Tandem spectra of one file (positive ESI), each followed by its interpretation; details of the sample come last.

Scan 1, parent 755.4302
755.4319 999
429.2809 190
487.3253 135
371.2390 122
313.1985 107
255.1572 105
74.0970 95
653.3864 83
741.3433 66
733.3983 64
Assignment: Unassigned. Retention 8.9 min.

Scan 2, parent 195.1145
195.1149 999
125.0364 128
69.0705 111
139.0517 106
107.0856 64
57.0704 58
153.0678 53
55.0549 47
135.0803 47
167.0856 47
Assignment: C8H20O3P+; most likely C8H19O3P as [M+H]+. No structure assigned. (p = 0.96). Retention 8.8 min.
Structure candidates for C8H19O3P [M+H]+, most likely first: Octylphosphonic acid, CCCCCCCCP(=O)(O)O 0.27; other 0.73
Annotated peaks: 55.0549 C4H7+ (C4H13O3P lost); 57.0704 C4H9+ (C4H11O3P lost); 69.0705 C5H9+ (C3H11O3P lost); 107.0856 C8H11+ (H9O3P lost); 125.0364 C3H10O3P+ (C5H10 lost); 139.0517 C4H12O3P+ (C4H8 lost); 153.0678 C5H14O3P+ (C3H6 lost); 195.1149 C8H20O3P+ (precursor)

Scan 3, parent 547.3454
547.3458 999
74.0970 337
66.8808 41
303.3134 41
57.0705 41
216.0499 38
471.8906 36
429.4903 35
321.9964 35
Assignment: Unknown. Retention 8.7 min.

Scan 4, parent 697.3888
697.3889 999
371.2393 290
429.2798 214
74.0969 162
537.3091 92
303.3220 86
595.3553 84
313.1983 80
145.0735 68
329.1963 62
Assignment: Unknown. Retention 8.4 min.

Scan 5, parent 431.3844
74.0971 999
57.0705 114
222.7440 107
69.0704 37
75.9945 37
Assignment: The ion is C24H51N2O4+. This ion alone may not settle the call. (p = 0.95). Retention 8.5 min.
Annotated peaks: 57.0705 C4H9+; 74.0971 C4H12N+

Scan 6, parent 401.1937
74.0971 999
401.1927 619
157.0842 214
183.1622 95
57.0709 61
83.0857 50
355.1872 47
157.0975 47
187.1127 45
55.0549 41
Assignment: No confident match or formula. Retention 8.5 min.

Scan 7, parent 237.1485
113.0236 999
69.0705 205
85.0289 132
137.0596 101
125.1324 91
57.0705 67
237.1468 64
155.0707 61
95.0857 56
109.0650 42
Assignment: The ion is C14H21O3+. (p = 0.99). Retention 8.7 min.
Annotated peaks: 57.0705 C4H9+ (C10H12O3 lost); 69.0705 C5H9+ (C9H12O3 lost); 85.0289 C4H5O2+ (C10H16O lost); 95.0857 C7H11+ (C7H10O3 lost); 109.0650 C7H9O+ (C7H12O2 lost); 113.0236 C5H5O3+ (C9H16 lost); 125.1324 C9H17+ (C5H4O3 lost); 137.0596 C8H9O2+ (C6H12O lost); 155.0707 C8H11O3+ (C6H10 lost); 237.1468 C14H21O3+ (precursor)

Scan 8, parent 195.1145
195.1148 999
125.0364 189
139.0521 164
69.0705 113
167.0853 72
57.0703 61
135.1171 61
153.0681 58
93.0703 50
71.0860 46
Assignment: C8H20O3P+; most likely C8H19O3P as [M+H]+. No structure assigned. Likely class: Organic phosphonic acids and derivatives. (p = 0.96). Retention 8.5 min.
Structure candidates for C8H19O3P [M+H]+, most likely first: Octylphosphonic acid, CCCCCCCCP(=O)(O)O 0.27; other 0.73
Annotated peaks: 57.0703 C4H9+ (C4H11O3P lost); 69.0705 C5H9+ (C3H11O3P lost); 71.0860 C5H11+ (C3H9O3P lost); 93.0703 C7H9+ (CH11O3P lost); 125.0364 C3H10O3P+ (C5H10 lost); 139.0521 C4H12O3P+ (C4H8 lost); 153.0681 C5H14O3P+ (C3H6 lost); 195.1148 C8H20O3P+ (precursor)

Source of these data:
Source given for the study: environmental samples
Acquired on: Q Exactive
Method: LC-MS/MS positive mode, Q Exactive
Material: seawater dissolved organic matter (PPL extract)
Setting: shipboard incubation experiment
Project: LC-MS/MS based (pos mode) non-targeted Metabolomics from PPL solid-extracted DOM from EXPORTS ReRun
